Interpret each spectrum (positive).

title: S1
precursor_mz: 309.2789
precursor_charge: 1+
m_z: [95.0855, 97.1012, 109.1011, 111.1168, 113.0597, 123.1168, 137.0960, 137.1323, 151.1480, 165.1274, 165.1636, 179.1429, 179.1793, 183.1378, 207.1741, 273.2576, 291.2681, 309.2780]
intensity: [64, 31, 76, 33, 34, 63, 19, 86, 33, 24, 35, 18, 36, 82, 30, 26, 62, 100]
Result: The ion is C20H37O2+. (p = 1.00). Retention 27.4 min.
Assigned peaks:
  m/z 309.2780 C20H37O2+ (precursor)
  m/z 291.2681 C20H35O+ (H2O lost)
  m/z 273.2576 C20H33+ (2 H2O lost)
  m/z 207.1741 C14H23O+
  m/z 183.1378 C11H19O2+
  m/z 179.1793 C13H23+
  m/z 179.1429 C12H19O+
  m/z 165.1636 C12H21+
  m/z 165.1274 C11H17O+
  m/z 151.1480 C11H19+
  m/z 137.1323 C10H17+
  m/z 137.0960 C9H13O+
  m/z 123.1168 C9H15+
  m/z 113.0597 C6H9O2+
  m/z 111.1168 C8H15+
  m/z 109.1011 C8H13+
  m/z 97.1012 C7H13+
  m/z 95.0855 C7H11+

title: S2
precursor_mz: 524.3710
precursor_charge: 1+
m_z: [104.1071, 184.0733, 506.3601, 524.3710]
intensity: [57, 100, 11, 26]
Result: [M+H]+ of LPC 18:0, C26H54NO7P (rule-based lipid annotation). Branching and the place of the chain on the backbone are not determined. Retention 24.8 min.
Assigned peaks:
  m/z 524.3710 C26H55NO7P+ (precursor)
  m/z 506.3601 C26H53NO6P+ (H2O lost)
  m/z 184.0733 C5H15NO4P+
  m/z 104.1071 C5H14NO+

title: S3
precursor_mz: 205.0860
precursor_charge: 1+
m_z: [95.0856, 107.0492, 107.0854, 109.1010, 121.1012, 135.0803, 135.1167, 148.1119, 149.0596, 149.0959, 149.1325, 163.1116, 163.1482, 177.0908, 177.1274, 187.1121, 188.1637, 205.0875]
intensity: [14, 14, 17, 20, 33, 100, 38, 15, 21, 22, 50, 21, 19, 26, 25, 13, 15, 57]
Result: The ion is C12H13O3+. (p = 0.94). Retention 22.0 min.
Assigned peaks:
  m/z 205.0875 C12H13O3+ (precursor)
  m/z 177.0908 C11H13O2+ (CO lost)
  m/z 149.0959 C10H13O+ (C2O2 lost)
  m/z 149.0596 C9H9O2+ (C3H4O lost)
  m/z 135.0803 C9H11O+ (C3H2O2 lost)
  m/z 121.1012 C9H13+ (C3O3 lost)
  m/z 107.0854 C8H11+ (C4H2O3 lost)
  m/z 107.0492 C7H7O+ (C5H6O2 lost)

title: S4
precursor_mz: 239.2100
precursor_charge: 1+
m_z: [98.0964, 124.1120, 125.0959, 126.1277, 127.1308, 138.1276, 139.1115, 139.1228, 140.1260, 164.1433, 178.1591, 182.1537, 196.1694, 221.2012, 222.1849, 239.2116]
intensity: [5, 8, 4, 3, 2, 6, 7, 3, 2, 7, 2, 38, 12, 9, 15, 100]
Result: The ion is C14H27N2O+. (p = 0.95). Retention 28.6 min.
Assigned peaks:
  m/z 239.2116 C14H27N2O+ (precursor)
  m/z 222.1849 C14H24NO+ (NH3 lost)
  m/z 221.2012 C14H25N2+ (H2O lost)
  m/z 196.1694 C12H22NO+ (C2H5N lost)
  m/z 182.1537 C11H20NO+ (C3H7N lost)
  m/z 178.1591 C12H20N+ (C2H7NO lost)
  m/z 164.1433 C11H18N+ (C3H9NO lost)
  m/z 139.1228 C8H15N2+
  m/z 139.1115 C9H15O+
  m/z 138.1276 C9H16N+
  m/z 126.1277 C8H16N+
  m/z 125.0959 C8H13O+
  m/z 124.1120 C8H14N+
  m/z 98.0964 C6H12N+

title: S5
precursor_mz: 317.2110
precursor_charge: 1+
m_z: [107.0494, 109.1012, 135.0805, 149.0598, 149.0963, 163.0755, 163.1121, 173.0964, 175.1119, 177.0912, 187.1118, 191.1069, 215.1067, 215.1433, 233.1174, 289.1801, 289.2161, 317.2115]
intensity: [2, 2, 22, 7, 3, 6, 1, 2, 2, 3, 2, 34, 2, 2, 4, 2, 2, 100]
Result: The ion is C20H29O3+. (p = 0.99). Retention 20.7 min.
Assigned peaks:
  m/z 317.2115 C20H29O3+ (precursor)
  m/z 289.2161 C19H29O2+ (CO lost)
  m/z 289.1801 C18H25O3+ (C2H4 lost)
  m/z 233.1174 C14H17O3+ (C6H12 lost)
  m/z 215.1433 C15H19O+
  m/z 215.1067 C14H15O2+
  m/z 191.1069 C12H15O2+
  m/z 187.1118 C13H15O+
  m/z 177.0912 C11H13O2+
  m/z 175.1119 C12H15O+
  m/z 173.0964 C12H13O+
  m/z 163.1121 C11H15O+
  m/z 163.0755 C10H11O2+
  m/z 149.0963 C10H13O+
  m/z 149.0598 C9H9O2+
  m/z 135.0805 C9H11O+
  m/z 109.1012 C8H13+
  m/z 107.0494 C7H7O+

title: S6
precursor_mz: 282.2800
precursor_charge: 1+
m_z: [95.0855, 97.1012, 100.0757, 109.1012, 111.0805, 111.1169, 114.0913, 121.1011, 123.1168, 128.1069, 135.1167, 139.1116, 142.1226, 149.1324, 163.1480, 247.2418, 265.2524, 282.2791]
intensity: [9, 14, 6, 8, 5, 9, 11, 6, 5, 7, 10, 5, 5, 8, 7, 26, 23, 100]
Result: C18H35NO, seen as [M+H]+: FA 18:1 amide. Compound class: fatty acid amide. Retention 25.4 min.
Assigned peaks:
  m/z 282.2791 C18H36NO+ (precursor)
  m/z 265.2524 C18H33O+ (NH3 lost)
  m/z 247.2418 C18H31+ (H2O + NH3 lost)
  m/z 149.1324 C11H17+
  m/z 142.1226 C8H16NO+
  m/z 139.1116 C9H15O+
  m/z 135.1167 C10H15+
  m/z 128.1069 C7H14NO+
  m/z 123.1168 C9H15+
  m/z 121.1011 C9H13+
  m/z 114.0913 C6H12NO+
  m/z 111.1169 C8H15+
  m/z 111.0805 C7H11O+
  m/z 109.1012 C8H13+
  m/z 100.0757 C5H10NO+
  m/z 97.1012 C7H13+
  m/z 95.0855 C7H11+

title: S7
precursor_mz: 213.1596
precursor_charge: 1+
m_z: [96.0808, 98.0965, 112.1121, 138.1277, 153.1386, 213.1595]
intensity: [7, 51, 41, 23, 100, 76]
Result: C11H21N2O2+; most likely C11H20N2O2 as [M+H]+. No structure assigned. (p = 0.90). Retention 26.7 min.
Assigned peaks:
  m/z 213.1595 C11H21N2O2+ (precursor)
  m/z 153.1386 C9H17N2+ (C2H4O2 lost)
  m/z 138.1277 C9H16N+ (C2H5NO2 lost)
  m/z 112.1121 C7H14N+
  m/z 98.0965 C6H12N+
  m/z 96.0808 C6H10N+

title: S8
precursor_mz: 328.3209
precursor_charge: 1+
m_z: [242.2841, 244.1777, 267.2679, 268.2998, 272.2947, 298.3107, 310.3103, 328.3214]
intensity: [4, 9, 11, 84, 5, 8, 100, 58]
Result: C20H42NO2+; most likely C20H41NO2 as [M+H]+. No structure assigned. (p = 0.86). Retention 28.3 min.
Ranked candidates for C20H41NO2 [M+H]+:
  N-[(2S,3R)-3-hydroxyoctadecan-2-yl]acetamide, CCCCCCCCCCCCCCCC(O)C(C)NC(C)=O, p=0.10
  N-(18-hydroxyoctadecyl)acetamide, CC(=O)NCCCCCCCCCCCCCCCCCCO, p=0.07
  NAE 18:0, CCCCCCCCCCCCCCCCCC(=O)NCCO, p=0.04
  not listed, p=0.79
Assigned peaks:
  m/z 328.3214 C20H42NO2+ (precursor)
  m/z 310.3103 C20H40NO+ (H2O lost)
  m/z 298.3107 C19H40NO+ (CH2O lost)
  m/z 272.2947 C17H38NO+ (C3H4O lost)
  m/z 268.2998 C18H38N+ (C2H4O2 lost)
  m/z 267.2679 C18H35O+ (C2H7NO lost)
  m/z 242.2841 C16H36N+ (C4H6O2 lost)

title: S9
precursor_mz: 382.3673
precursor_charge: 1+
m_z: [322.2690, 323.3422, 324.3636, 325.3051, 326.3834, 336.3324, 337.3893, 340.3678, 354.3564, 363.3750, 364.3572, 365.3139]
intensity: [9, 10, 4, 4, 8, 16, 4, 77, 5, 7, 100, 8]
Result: The ion is C24H48NO2+. (p = 0.95). Retention 27.4 min.
Assigned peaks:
  m/z 364.3572 C24H46NO+ (H2O lost)
  m/z 324.3636 C22H46N+ (C2H2O2 lost)

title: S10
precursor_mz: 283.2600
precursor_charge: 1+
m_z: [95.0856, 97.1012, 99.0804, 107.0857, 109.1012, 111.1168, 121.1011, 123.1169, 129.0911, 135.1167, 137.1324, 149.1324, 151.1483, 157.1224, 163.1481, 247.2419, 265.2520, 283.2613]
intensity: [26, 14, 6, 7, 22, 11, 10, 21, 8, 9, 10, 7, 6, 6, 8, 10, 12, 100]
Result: C18H35O2+; most likely C18H34O2 as [M+H]+. No structure assigned. (p = 0.92). Retention 21.2 min.
Assigned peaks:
  m/z 283.2613 C18H35O2+ (precursor)
  m/z 265.2520 C18H33O+ (H2O lost)
  m/z 247.2419 C18H31+ (2 H2O lost)
  m/z 157.1224 C9H17O2+
  m/z 151.1483 C11H19+
  m/z 149.1324 C11H17+
  m/z 137.1324 C10H17+
  m/z 135.1167 C10H15+
  m/z 129.0911 C7H13O2+
  m/z 123.1169 C9H15+
  m/z 121.1011 C9H13+
  m/z 111.1168 C8H15+
  m/z 109.1012 C8H13+
  m/z 107.0857 C8H11+
  m/z 99.0804 C6H11O+
  m/z 97.1012 C7H13+
  m/z 95.0856 C7H11+

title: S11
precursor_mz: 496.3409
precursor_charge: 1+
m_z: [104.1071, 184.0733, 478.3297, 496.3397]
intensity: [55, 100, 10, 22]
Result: Level 3: LPC 16:0 | C24H50NO7P | [M+H]+. The spectrum gives chain length, not branching or attachment site. Retention 20.8 min.
Assigned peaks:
  m/z 496.3397 C24H51NO7P+ (precursor)
  m/z 478.3297 C24H49NO6P+ (H2O lost)
  m/z 184.0733 C5H15NO4P+
  m/z 104.1071 C5H14NO+

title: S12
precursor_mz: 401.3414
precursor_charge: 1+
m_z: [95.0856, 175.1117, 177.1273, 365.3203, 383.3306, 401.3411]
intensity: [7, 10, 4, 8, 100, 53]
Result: The ion is C27H45O2+. Likely class: Steroids and steroid derivatives. (p = 1.00). Retention 30.2 min.
Assigned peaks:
  m/z 401.3411 C27H45O2+ (precursor)
  m/z 383.3306 C27H43O+ (H2O lost)
  m/z 365.3203 C27H41+ (2 H2O lost)
  m/z 177.1273 C12H17O+
  m/z 175.1117 C12H15O+
  m/z 95.0856 C7H11+

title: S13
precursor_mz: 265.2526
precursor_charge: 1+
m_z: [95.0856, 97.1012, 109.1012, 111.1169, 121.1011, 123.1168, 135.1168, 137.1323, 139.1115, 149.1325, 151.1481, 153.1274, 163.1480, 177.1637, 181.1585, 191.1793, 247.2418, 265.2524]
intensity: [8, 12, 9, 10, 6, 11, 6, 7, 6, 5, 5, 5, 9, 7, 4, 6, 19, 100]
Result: The ion is C18H33O+. Likely class: Fatty Acyls. (p = 1.00). Retention 24.4 min.
Assigned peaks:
  m/z 265.2524 C18H33O+ (precursor)
  m/z 247.2418 C18H31+ (H2O lost)
  m/z 191.1793 C14H23+ (C4H10O lost)
  m/z 181.1585 C12H21O+ (C6H12 lost)
  m/z 177.1637 C13H21+ (C5H12O lost)
  m/z 163.1480 C12H19+
  m/z 153.1274 C10H17O+
  m/z 151.1481 C11H19+
  m/z 149.1325 C11H17+
  m/z 139.1115 C9H15O+
  m/z 137.1323 C10H17+
  m/z 135.1168 C10H15+
  m/z 123.1168 C9H15+
  m/z 121.1011 C9H13+
  m/z 111.1169 C8H15+
  m/z 109.1012 C8H13+
  m/z 97.1012 C7H13+
  m/z 95.0856 C7H11+

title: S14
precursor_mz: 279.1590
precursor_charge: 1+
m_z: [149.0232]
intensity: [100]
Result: Level 3: C16H22O4 | [M+H]+ | Dibutyl phthalate or isomer | CCCCOC(=O)c1ccccc1C(=O)OCCCC. Class: Benzenoids > Benzene and substituted derivatives. Retention 28.5 min.
Assigned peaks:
  m/z 149.0232 C8H5O3+

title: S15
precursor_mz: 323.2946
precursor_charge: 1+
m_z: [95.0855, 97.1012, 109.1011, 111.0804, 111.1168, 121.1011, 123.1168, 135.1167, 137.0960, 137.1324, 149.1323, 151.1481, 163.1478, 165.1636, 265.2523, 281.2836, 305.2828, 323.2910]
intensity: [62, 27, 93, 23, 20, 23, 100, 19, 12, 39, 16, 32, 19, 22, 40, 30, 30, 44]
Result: The ion is C21H39O2+. (p = 1.00). Retention 22.7 min.
Assigned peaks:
  m/z 323.2910 C21H39O2+ (precursor)
  m/z 305.2828 C21H37O+ (H2O lost)
  m/z 281.2836 C19H37O+ (C2H2O lost)
  m/z 265.2523 C18H33O+ (C3H6O lost)
  m/z 165.1636 C12H21+
  m/z 163.1478 C12H19+
  m/z 151.1481 C11H19+
  m/z 149.1323 C11H17+
  m/z 137.1324 C10H17+
  m/z 137.0960 C9H13O+
  m/z 135.1167 C10H15+
  m/z 123.1168 C9H15+
  m/z 121.1011 C9H13+
  m/z 111.1168 C8H15+
  m/z 111.0804 C7H11O+
  m/z 109.1011 C8H13+
  m/z 97.1012 C7H13+
  m/z 95.0855 C7H11+

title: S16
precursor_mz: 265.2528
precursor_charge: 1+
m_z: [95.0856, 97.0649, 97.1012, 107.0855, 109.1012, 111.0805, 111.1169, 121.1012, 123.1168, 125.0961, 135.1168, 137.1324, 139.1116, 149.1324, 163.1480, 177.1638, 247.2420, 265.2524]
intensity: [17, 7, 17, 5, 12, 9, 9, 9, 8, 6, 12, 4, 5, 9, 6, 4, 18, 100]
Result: The ion is C18H33O+. Likely class: Fatty Acyls. (p = 1.00). Retention 25.7 min.
Assigned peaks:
  m/z 265.2524 C18H33O+ (precursor)
  m/z 247.2420 C18H31+ (H2O lost)
  m/z 177.1638 C13H21+ (C5H12O lost)
  m/z 163.1480 C12H19+
  m/z 149.1324 C11H17+
  m/z 139.1116 C9H15O+
  m/z 137.1324 C10H17+
  m/z 135.1168 C10H15+
  m/z 125.0961 C8H13O+
  m/z 123.1168 C9H15+
  m/z 121.1012 C9H13+
  m/z 111.1169 C8H15+
  m/z 111.0805 C7H11O+
  m/z 109.1012 C8H13+
  m/z 107.0855 C8H11+
  m/z 97.1012 C7H13+
  m/z 97.0649 C6H9O+
  m/z 95.0856 C7H11+

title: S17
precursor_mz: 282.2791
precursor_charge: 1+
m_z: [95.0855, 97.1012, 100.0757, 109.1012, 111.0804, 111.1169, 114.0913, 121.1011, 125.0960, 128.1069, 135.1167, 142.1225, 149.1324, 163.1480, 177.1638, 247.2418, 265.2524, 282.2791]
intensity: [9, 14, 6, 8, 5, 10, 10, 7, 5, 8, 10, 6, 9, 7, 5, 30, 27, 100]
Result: FA 18:1 amide, C18H35NO, [M+H]+ (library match). Compound class: fatty acid amide. Retention 26.5 min.
Assigned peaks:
  m/z 282.2791 C18H36NO+ (precursor)
  m/z 265.2524 C18H33O+ (NH3 lost)
  m/z 247.2418 C18H31+ (H2O + NH3 lost)
  m/z 149.1324 C11H17+
  m/z 142.1225 C8H16NO+
  m/z 135.1167 C10H15+
  m/z 128.1069 C7H14NO+
  m/z 125.0960 C8H13O+
  m/z 121.1011 C9H13+
  m/z 114.0913 C6H12NO+
  m/z 111.1169 C8H15+
  m/z 111.0804 C7H11O+
  m/z 109.1012 C8H13+
  m/z 100.0757 C5H10NO+
  m/z 97.1012 C7H13+
  m/z 95.0855 C7H11+

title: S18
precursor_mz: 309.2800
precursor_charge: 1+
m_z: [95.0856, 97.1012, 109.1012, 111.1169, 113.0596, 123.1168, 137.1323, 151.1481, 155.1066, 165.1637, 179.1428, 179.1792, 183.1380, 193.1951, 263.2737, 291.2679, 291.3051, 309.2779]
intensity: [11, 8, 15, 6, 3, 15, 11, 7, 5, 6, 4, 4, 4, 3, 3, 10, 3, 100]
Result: The ion is C20H37O2+. (p = 1.00). Retention 26.4 min.
Assigned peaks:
  m/z 309.2779 C20H37O2+ (precursor)
  m/z 291.2679 C20H35O+ (H2O lost)
  m/z 263.2737 C19H35+ (CH2O2 lost)
  m/z 193.1951 C14H25+
  m/z 183.1380 C11H19O2+
  m/z 179.1792 C13H23+
  m/z 179.1428 C12H19O+
  m/z 165.1637 C12H21+
  m/z 155.1066 C9H15O2+
  m/z 151.1481 C11H19+
  m/z 137.1323 C10H17+
  m/z 123.1168 C9H15+
  m/z 113.0596 C6H9O2+
  m/z 111.1169 C8H15+
  m/z 109.1012 C8H13+
  m/z 97.1012 C7H13+
  m/z 95.0856 C7H11+

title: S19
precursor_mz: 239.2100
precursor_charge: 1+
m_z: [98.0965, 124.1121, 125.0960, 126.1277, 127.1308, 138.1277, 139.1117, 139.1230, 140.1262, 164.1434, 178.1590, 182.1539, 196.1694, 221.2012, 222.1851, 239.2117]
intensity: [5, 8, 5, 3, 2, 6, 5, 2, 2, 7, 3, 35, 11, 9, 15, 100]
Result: The ion is C14H27N2O+. (p = 0.95). Retention 32.7 min.
Assigned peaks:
  m/z 239.2117 C14H27N2O+ (precursor)
  m/z 222.1851 C14H24NO+ (NH3 lost)
  m/z 221.2012 C14H25N2+ (H2O lost)
  m/z 196.1694 C12H22NO+ (C2H5N lost)
  m/z 182.1539 C11H20NO+ (C3H7N lost)
  m/z 178.1590 C12H20N+ (C2H7NO lost)
  m/z 164.1434 C11H18N+ (C3H9NO lost)
  m/z 139.1230 C8H15N2+
  m/z 139.1117 C9H15O+
  m/z 138.1277 C9H16N+
  m/z 126.1277 C8H16N+
  m/z 125.0960 C8H13O+
  m/z 124.1121 C8H14N+
  m/z 98.0965 C6H12N+

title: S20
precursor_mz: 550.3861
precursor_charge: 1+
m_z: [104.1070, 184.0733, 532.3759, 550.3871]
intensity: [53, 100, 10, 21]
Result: LPC 20:1, C28H56NO7P, [M+H]+; lysophosphatidylcholine by its class-specific fragments. The chain is known only by its carbons and double bonds. Retention 25.1 min.
Assigned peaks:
  m/z 550.3871 C28H57NO7P+ (precursor)
  m/z 532.3759 C28H55NO6P+ (H2O lost)
  m/z 184.0733 C5H15NO4P+
  m/z 104.1070 C5H14NO+

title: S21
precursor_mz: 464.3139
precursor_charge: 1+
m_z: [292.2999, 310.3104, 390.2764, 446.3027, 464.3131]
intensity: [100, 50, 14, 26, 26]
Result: [M+H]+ of LPE O-18:2, C23H46NO6P. (p = 0.95). Retention 23.7 min.
Assigned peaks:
  m/z 464.3131 C23H47NO6P+ (precursor)
  m/z 446.3027 C23H45NO5P+ (H2O lost)
  m/z 390.2764 C20H41NO4P+ (C3H6O2 lost)
  m/z 310.3104 C20H40NO+
  m/z 292.2999 C20H38N+

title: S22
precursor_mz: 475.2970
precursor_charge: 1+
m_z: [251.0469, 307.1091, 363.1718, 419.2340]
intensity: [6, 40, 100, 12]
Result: C28H44O4P+; most likely C28H43O4P as [M+H]+. No structure assigned. Likely class: Organic phosphoric acids and derivatives. (p = 0.99). Retention 20.6 min.
Ranked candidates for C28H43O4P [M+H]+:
  bis(2,4-ditert-butylphenyl) hydrogen phosphate, CC(C)(C)c1ccc(OP(=O)(O)Oc2ccc(C(C)(C)C)cc2C(C)(C)C)c(C(C)(C)C)c1, p=0.36
  not listed, p=0.64
Assigned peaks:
  m/z 419.2340 C24H36O4P+ (C4H8 lost)
  m/z 363.1718 C20H28O4P+
  m/z 307.1091 C16H20O4P+
  m/z 251.0469 C12H12O4P+

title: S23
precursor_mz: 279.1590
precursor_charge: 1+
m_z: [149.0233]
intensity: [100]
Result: Tentative: Dibutyl phthalate (C16H22O4, [M+H]+), CCCCOC(=O)c1ccccc1C(=O)OCCCC, or a close isomer. Compound class: Benzene and substituted derivatives. Retention 24.3 min.
Assigned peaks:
  m/z 149.0233 C8H5O3+

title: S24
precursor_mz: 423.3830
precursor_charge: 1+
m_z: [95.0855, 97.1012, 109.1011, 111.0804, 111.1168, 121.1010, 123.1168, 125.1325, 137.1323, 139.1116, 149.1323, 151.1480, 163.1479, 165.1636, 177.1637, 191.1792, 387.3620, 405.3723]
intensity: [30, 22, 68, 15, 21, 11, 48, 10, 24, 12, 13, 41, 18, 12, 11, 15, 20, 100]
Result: The ion is C27H51O3+. (p = 0.93). Retention 26.0 min.
Assigned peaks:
  m/z 405.3723 C27H49O2+ (H2O lost)
  m/z 387.3620 C27H47O+ (2 H2O lost)
  m/z 191.1792 C14H23+
  m/z 177.1637 C13H21+
  m/z 165.1636 C12H21+
  m/z 163.1479 C12H19+
  m/z 151.1480 C11H19+
  m/z 149.1323 C11H17+
  m/z 139.1116 C9H15O+
  m/z 137.1323 C10H17+
  m/z 125.1325 C9H17+
  m/z 123.1168 C9H15+
  m/z 121.1010 C9H13+
  m/z 111.1168 C8H15+
  m/z 111.0804 C7H11O+
  m/z 109.1011 C8H13+
  m/z 97.1012 C7H13+
  m/z 95.0855 C7H11+

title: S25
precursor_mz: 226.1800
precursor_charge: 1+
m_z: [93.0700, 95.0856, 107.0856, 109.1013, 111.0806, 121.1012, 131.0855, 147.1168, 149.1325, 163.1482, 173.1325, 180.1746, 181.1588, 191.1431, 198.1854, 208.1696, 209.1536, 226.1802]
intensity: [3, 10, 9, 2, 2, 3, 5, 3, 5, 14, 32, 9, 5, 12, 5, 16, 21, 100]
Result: The ion is C13H24NO2+. (p = 1.00). Retention 27.6 min.
Assigned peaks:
  m/z 226.1802 C13H24NO2+ (precursor)
  m/z 209.1536 C13H21O2+ (NH3 lost)
  m/z 208.1696 C13H22NO+ (H2O lost)
  m/z 198.1854 C12H24NO+ (CO lost)
  m/z 191.1431 C13H19O+ (H2O + NH3 lost)
  m/z 181.1588 C12H21O+ (CH3NO lost)
  m/z 180.1746 C12H22N+ (CH2O2 lost)
  m/z 173.1325 C13H17+ (2 H2O + NH3 lost)
  m/z 163.1482 C12H19+ (CH5NO2 lost)
  m/z 149.1325 C11H17+ (C2H7NO2 lost)
  m/z 147.1168 C11H15+ (C2H9NO2 lost)
  m/z 131.0855 C10H11+ (C3H13NO2 lost)
  m/z 121.1012 C9H13+
  m/z 111.0806 C7H11O+
  m/z 109.1013 C8H13+
  m/z 107.0856 C8H11+
  m/z 95.0856 C7H11+
  m/z 93.0700 C7H9+

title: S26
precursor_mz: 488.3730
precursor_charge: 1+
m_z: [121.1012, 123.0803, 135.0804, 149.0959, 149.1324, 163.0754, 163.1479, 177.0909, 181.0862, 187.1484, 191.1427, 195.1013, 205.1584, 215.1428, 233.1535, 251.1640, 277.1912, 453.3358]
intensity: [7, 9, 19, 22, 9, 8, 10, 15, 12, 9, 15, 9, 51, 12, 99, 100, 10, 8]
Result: C30H50NO4+; most likely C30H46O4 as [M+NH4]+. No structure assigned. (p = 0.97). Retention 31.8 min.
Assigned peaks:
  m/z 453.3358 C30H45O3+ (H2O + NH3 lost)
  m/z 251.1640 C15H23O3+
  m/z 233.1535 C15H21O2+
  m/z 215.1428 C15H19O+
  m/z 205.1584 C14H21O+
  m/z 195.1013 C11H15O3+
  m/z 191.1427 C13H19O+
  m/z 187.1484 C14H19+
  m/z 181.0862 C10H13O3+
  m/z 177.0909 C11H13O2+
  m/z 163.1479 C12H19+
  m/z 163.0754 C10H11O2+
  m/z 149.1324 C11H17+
  m/z 149.0959 C10H13O+
  m/z 135.0804 C9H11O+
  m/z 123.0803 C8H11O+
  m/z 121.1012 C9H13+

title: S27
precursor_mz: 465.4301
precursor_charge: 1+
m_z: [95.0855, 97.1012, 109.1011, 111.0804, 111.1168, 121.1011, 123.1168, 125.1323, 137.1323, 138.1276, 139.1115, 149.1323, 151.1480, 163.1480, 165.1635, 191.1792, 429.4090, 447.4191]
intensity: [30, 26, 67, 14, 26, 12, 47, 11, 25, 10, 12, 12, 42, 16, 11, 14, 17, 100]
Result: The ion is C30H57O3+. (p = 0.97). Retention 32.4 min.
Assigned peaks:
  m/z 447.4191 C30H55O2+ (H2O lost)
  m/z 429.4090 C30H53O+ (2 H2O lost)
  m/z 191.1792 C14H23+
  m/z 165.1635 C12H21+
  m/z 163.1480 C12H19+
  m/z 151.1480 C11H19+
  m/z 149.1323 C11H17+
  m/z 139.1115 C9H15O+
  m/z 137.1323 C10H17+
  m/z 125.1323 C9H17+
  m/z 123.1168 C9H15+
  m/z 121.1011 C9H13+
  m/z 111.1168 C8H15+
  m/z 111.0804 C7H11O+
  m/z 109.1011 C8H13+
  m/z 97.1012 C7H13+
  m/z 95.0855 C7H11+

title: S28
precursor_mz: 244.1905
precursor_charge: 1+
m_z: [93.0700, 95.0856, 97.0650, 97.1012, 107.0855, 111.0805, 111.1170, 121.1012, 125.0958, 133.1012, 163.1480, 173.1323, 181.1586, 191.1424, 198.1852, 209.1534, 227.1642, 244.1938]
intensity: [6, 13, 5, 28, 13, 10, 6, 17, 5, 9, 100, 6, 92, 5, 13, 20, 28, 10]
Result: The ion is C13H26NO3+. (p = 1.00). Retention 27.6 min.
Assigned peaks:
  m/z 227.1642 C13H23O3+ (NH3 lost)
  m/z 209.1534 C13H21O2+ (H2O + NH3 lost)
  m/z 198.1852 C12H24NO+ (CH2O2 lost)
  m/z 191.1424 C13H19O+ (2 H2O + NH3 lost)
  m/z 181.1586 C12H21O+ (CH5NO2 lost)
  m/z 173.1323 C13H17+ (H9NO3 lost)
  m/z 163.1480 C12H19+ (CH7NO3 lost)
  m/z 133.1012 C10H13+
  m/z 125.0958 C8H13O+
  m/z 121.1012 C9H13+
  m/z 111.1170 C8H15+
  m/z 111.0805 C7H11O+
  m/z 107.0855 C8H11+
  m/z 97.1012 C7H13+
  m/z 97.0650 C6H9O+
  m/z 95.0856 C7H11+
  m/z 93.0700 C7H9+

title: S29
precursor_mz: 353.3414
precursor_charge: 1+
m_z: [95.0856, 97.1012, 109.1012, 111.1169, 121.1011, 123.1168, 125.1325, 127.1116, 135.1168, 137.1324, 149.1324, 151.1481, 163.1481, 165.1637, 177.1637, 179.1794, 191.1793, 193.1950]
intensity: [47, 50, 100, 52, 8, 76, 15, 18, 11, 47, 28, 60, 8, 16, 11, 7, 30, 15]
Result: C23H45O2+; most likely C23H44O2 as [M+H]+. No structure assigned. (p = 0.93). Retention 24.6 min.
Assigned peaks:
  m/z 193.1950 C14H25+
  m/z 191.1793 C14H23+
  m/z 179.1794 C13H23+
  m/z 177.1637 C13H21+
  m/z 165.1637 C12H21+
  m/z 163.1481 C12H19+
  m/z 151.1481 C11H19+
  m/z 149.1324 C11H17+
  m/z 137.1324 C10H17+
  m/z 135.1168 C10H15+
  m/z 127.1116 C8H15O+
  m/z 125.1325 C9H17+
  m/z 123.1168 C9H15+
  m/z 121.1011 C9H13+
  m/z 111.1169 C8H15+
  m/z 109.1012 C8H13+
  m/z 97.1012 C7H13+
  m/z 95.0856 C7H11+

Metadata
Organism: Homo sapiens
Mass spectrometer: LTQ Orbitrap Velos
Study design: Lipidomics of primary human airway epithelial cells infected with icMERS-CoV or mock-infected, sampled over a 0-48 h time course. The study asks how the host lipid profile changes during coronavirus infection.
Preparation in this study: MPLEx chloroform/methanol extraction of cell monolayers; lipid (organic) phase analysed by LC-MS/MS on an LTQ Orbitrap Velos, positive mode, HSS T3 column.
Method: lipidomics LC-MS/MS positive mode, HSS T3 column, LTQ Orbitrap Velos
Time: 36 h
Treatment: mock infection
Material: primary human airway epithelial cells
Dataset: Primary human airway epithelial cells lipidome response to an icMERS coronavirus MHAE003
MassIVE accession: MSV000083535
